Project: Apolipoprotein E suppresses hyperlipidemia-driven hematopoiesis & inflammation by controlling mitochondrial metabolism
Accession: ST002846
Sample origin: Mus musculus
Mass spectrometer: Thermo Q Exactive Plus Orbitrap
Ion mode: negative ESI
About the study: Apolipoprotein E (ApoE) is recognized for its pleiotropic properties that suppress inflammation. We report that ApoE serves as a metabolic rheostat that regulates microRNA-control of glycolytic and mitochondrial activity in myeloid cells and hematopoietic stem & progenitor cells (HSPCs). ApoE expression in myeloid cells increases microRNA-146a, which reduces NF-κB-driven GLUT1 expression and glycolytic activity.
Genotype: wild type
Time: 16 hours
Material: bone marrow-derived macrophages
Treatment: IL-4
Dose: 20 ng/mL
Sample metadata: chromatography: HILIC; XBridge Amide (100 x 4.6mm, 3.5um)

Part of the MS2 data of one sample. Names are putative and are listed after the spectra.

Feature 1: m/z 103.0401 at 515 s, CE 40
MAJOR [20-100%] at m/z 57.0345 [C3H5O- (CH2O2 lost)] 59.0138 [C2H3O2- (C2H4O lost)] 73.0297 [C3H5O2- (CH2O lost)] 74.9620 103.0402 [C4H7O3- precursor].
MINOR [0-20%] at m/z 85.0298 [C4H5O2- (H2O lost)] 87.0191 96.8956.
Feature 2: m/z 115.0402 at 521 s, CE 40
MAJOR [20-100%] at m/z 71.0504 [C4H7O- (CO2 lost)] 115.0403 [C5H7O3- precursor].
MINOR [0-20%] at m/z 97.0294 [C5H5O2- (H2O lost)].
Feature 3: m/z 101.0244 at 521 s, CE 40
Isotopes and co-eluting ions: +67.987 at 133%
MAJOR [20-100%] at m/z 57.0346 [C3H5O- (CO2 lost)] 59.0138 [C2H3O2- (C2H2O lost)] 73.0298 [C3H5O2- (CO lost)] 86.1014 101.0245 [C4H5O3- precursor].
Feature 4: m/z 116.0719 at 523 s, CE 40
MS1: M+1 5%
MAJOR [20-100%] at m/z 59.0138 [C2H3O2- (C3H7N lost)] 116.0720 [C5H10NO2- precursor].
MINOR [0-20%] at m/z 73.0298 [C3H5O2- (C2H5N lost)].
Feature 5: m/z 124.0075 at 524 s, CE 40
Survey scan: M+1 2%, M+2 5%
MAJOR [20-100%] at m/z 79.9578 124.0077 [C2H6NO3S- precursor].
MINOR [0-20%] at m/z 83.9776 85.0522 92.9868 106.9808 [C2H3O3S- (NH3 lost)].

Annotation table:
1 (103.0401): Ion formula C4H7O3-; adduct and structure open. Class: Organooxygen compounds.
2 (115.0402): C5H7O3-; most likely C5H8O3 as [M-H]-. No structure assigned.
Ranked candidates for C5H8O3 [M-H]-: Levulinic acid, CC(=O)CCC(=O)O: 0.26 | 5-oxopentanoate, O=CCCCC(=O)O: 0.08 | none of these: 0.66
3 (101.0244): Ion formula C4H5O3-; adduct and structure open.
4 (116.0719): Ion formula C5H10NO2-; adduct and structure open.
5 (124.0075): [M-H]- of C2H7NO3S: Taurine, NCCS(=O)(=O)O.
Ranked candidates for C2H7NO3S [M-H]-: Taurine, NCCS(=O)(=O)O: 0.90 | none of these: 0.10
